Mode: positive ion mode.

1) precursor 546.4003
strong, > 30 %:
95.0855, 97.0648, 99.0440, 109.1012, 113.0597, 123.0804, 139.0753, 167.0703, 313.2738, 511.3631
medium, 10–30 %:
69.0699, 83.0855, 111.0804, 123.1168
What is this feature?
Likely formula C29H52O8 ([M+NH4]+, ion C29H56NO8+). RT = 11.5 min.
Peaks:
511.3631 C29H51O7+ loss of H2O + NH3
313.2738 C19H37O3+
167.0703 C9H11O3+
139.0753 C8H11O2+
113.0597 C6H9O2+
111.0804 C7H11O+
109.1012 C8H13+
99.0440 C5H7O2+
97.0648 C6H9O+
95.0855 C7H11+
83.0855 C6H11+
69.0699 C5H9+

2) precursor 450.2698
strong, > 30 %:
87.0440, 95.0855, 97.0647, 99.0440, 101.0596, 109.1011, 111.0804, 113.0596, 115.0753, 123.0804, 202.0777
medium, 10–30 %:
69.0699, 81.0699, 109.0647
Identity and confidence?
Likely formula C21H36O9 ([M+NH4]+, ion C21H40NO9+). RT = 11.8 min.
Peaks:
115.0753 C6H11O2+
113.0596 C6H9O2+
111.0804 C7H11O+
109.1011 C8H13+
109.0647 C7H9O+
101.0596 C5H9O2+
99.0440 C5H7O2+
97.0647 C6H9O+
95.0855 C7H11+
87.0440 C4H7O2+
81.0699 C6H9+
69.0699 C5H9+

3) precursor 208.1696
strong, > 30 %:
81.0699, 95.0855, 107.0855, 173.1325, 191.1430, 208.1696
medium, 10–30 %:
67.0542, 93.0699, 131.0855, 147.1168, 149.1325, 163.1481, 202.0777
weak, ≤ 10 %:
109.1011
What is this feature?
The ion is C13H22NO+. RT = 11.4 min.
Peaks:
208.1696 C13H22NO+ (precursor)
191.1430 C13H19O+ loss of NH3
173.1325 C13H17+ loss of H2O + NH3
163.1481 C12H19+ loss of CH3NO
149.1325 C11H17+ loss of C2H5NO
147.1168 C11H15+ loss of C2H7NO
131.0855 C10H11+ loss of C3H11NO
109.1011 C8H13+ loss of C5H9NO
107.0855 C8H11+ loss of C5H11NO
95.0855 C7H11+ loss of C6H11NO
93.0699 C7H9+ loss of C6H13NO
81.0699 C6H9+ loss of C7H13NO
67.0542 C5H7+ loss of C8H15NO

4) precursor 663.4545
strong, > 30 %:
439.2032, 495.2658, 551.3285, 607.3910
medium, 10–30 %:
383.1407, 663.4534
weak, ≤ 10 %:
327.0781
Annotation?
C42H63O4P, seen as [M+H]+. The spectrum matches Tris(2,4-di-tert-butylphenyl)phosphate, c1c(C(C)(C)C)ccc(OP(=O)(Oc2ccc(C(C)(C)C)cc2C(C)(C)C)Oc2ccc(C(C)(C)C)cc2C(C)(C)C)c1C(C)(C)C (MSI level 2). Class: Organic acids and derivatives > Organic phosphoric acids and derivatives. RT = 11.5 min.
Peaks:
663.4534 C42H64O4P+ (precursor)
607.3910 C38H56O4P+ loss of C4H8
551.3285 C34H48O4P+ loss of C8H16
495.2658 C30H40O4P+ loss of C12H24
439.2032 C26H32O4P+
383.1407 C22H24O4P+

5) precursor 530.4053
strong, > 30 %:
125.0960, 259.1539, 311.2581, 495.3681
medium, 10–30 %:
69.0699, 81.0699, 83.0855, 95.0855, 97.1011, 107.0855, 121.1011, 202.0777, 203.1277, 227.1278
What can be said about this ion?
Likely formula C29H52O7 ([M+NH4]+, ion C29H56NO7+). Likely class: Glycerolipids. RT = 11.6 min.
Peaks:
495.3681 C29H51O6+ loss of H2O + NH3
311.2581 C19H35O3+
259.1539 C13H23O5+
227.1278 C12H19O4+
203.1277 C10H19O4+
125.0960 C8H13O+
107.0855 C8H11+
97.1011 C7H13+
95.0855 C7H11+
83.0855 C6H11+
81.0699 C6H9+
69.0699 C5H9+

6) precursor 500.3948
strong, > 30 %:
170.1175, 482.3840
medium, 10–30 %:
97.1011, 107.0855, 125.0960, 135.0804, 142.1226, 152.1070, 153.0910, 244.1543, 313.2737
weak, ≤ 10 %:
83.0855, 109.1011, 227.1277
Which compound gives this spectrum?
Likely formula C28H53NO6 ([M+H]+, ion C28H54NO6+). Likely class: Glycerolipids. RT = 11.3 min.
Peaks:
482.3840 C28H52NO5+ loss of H2O
313.2737 C19H37O3+ loss of C9H17NO3
244.1543 C12H22NO4+
227.1277 C12H19O4+
170.1175 C9H16NO2+
153.0910 C9H13O2+
152.1070 C9H14NO+
142.1226 C8H16NO+
135.0804 C9H11O+
125.0960 C8H13O+
109.1011 C8H13+
107.0855 C8H11+
97.1011 C7H13+
83.0855 C6H11+

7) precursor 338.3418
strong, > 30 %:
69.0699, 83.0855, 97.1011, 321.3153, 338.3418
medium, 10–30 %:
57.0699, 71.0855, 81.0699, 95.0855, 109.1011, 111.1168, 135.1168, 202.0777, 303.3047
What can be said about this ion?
[M+H]+ of FA 22:1 amide, C22H43NO; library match, given at the level the spectrum supports. Compound class: fatty acid amide. RT = 11.8 min.
Peaks:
338.3418 C22H44NO+ (precursor)
321.3153 C22H41O+ loss of NH3
303.3047 C22H39+ loss of H2O + NH3
135.1168 C10H15+
111.1168 C8H15+
109.1011 C8H13+
97.1011 C7H13+
95.0855 C7H11+
83.0855 C6H11+
81.0699 C6H9+
71.0855 C5H11+
69.0699 C5H9+
57.0699 C4H9+

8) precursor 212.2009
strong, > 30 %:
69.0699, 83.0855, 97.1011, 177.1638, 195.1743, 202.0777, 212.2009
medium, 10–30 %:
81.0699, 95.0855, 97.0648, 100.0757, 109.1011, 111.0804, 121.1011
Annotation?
The ion is C13H26NO+. May be an in-source fragment. RT = 11.3 min.
Peaks:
212.2009 C13H26NO+ (precursor)
195.1743 C13H23O+ loss of NH3
177.1638 C13H21+ loss of H2O + NH3
111.0804 C7H11O+ loss of C6H15N
109.1011 C8H13+ loss of C5H13NO
100.0757 C5H10NO+ loss of C8H16
97.1011 C7H13+ loss of C6H13NO
97.0648 C6H9O+ loss of C7H17N
95.0855 C7H11+ loss of C6H15NO
83.0855 C6H11+ loss of C7H15NO
81.0699 C6H9+ loss of C7H17NO
69.0699 C5H9+ loss of C8H17NO

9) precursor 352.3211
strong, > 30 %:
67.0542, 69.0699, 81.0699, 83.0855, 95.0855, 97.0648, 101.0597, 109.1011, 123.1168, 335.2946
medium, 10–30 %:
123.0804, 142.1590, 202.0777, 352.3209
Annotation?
The ion is C22H42NO2+. Likely class: Fatty Acyls. RT = 11.4 min.
Peaks:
352.3209 C22H42NO2+ (precursor)
335.2946 C22H39O2+ loss of NH3
109.1011 C8H13+
101.0597 C5H9O2+
97.0648 C6H9O+
95.0855 C7H11+
83.0855 C6H11+
81.0699 C6H9+
69.0699 C5H9+
67.0542 C5H7+

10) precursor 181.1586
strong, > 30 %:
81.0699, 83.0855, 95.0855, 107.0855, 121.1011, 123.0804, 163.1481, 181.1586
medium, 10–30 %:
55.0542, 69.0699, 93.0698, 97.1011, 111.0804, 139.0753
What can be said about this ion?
The ion is C12H21O+. RT = 11.4 min.
Peaks:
181.1586 C12H21O+ (precursor)
163.1481 C12H19+ loss of H2O
111.0804 C7H11O+ loss of C5H10
107.0855 C8H11+ loss of C4H10O
97.1011 C7H13+ loss of C5H8O
95.0855 C7H11+ loss of C5H10O
93.0698 C7H9+ loss of C5H12O
83.0855 C6H11+ loss of C6H10O
81.0699 C6H9+ loss of C6H12O
69.0699 C5H9+ loss of C7H12O
55.0542 C4H7+ loss of C8H14O

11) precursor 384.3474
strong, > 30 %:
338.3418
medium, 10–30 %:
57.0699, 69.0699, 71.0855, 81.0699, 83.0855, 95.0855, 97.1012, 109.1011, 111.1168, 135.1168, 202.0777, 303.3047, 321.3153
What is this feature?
Likely formula C23H45NO3 ([M+H]+, ion C23H46NO3+). RT = 11.5 min.
Chance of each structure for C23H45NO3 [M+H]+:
23-amino-23-oxotricosanoic acid, NC(=O)CCCCCCCCCCCCCCCCCCCCCC(=O)O 0.14
not listed 0.86
Peaks:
338.3418 C22H44NO+ loss of CH2O2
321.3153 C22H41O+ loss of CH5NO2
303.3047 C22H39+ loss of CH7NO3
135.1168 C10H15+
111.1168 C8H15+
109.1011 C8H13+
97.1012 C7H13+
95.0855 C7H11+
83.0855 C6H11+
81.0699 C6H9+
71.0855 C5H11+
69.0699 C5H9+
57.0699 C4H9+

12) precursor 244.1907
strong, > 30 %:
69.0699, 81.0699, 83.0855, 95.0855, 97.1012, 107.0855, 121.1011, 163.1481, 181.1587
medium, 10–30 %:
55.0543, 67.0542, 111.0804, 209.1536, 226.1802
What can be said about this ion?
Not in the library, but it fragments like Brassylic acid (O=C(O)CCCCCCCCCCCC(=O)O) offset by -0.9840 = +HN -O. That gives C13H25NO3 ([M+H]+). Likely change: O replaced by NH (such as acid to amide). Treat the relationship as a lead only. RT = 11.5 min.
Peaks:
226.1802 C13H24NO2+ loss of H2O
209.1536 C13H21O2+ loss of H2O + NH3
181.1587 C12H21O+ loss of CH5NO2
163.1481 C12H19+ loss of CH7NO3
111.0804 C7H11O+ loss of C6H15NO2
107.0855 C8H11+ loss of C5H15NO3
97.1012 C7H13+ loss of C6H13NO3
95.0855 C7H11+ loss of C6H15NO3
83.0855 C6H11+ loss of C7H15NO3
81.0699 C6H9+ loss of C7H17NO3
69.0699 C5H9+ loss of C8H17NO3
67.0542 C5H7+ loss of C8H19NO3
55.0543 C4H7+ loss of C9H19NO3

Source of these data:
Source given for the study: environmental samples
Extract: PPL solid-phase extraction
Material: algae extract 45% in marine DOM
Method: laboratory 19
Study: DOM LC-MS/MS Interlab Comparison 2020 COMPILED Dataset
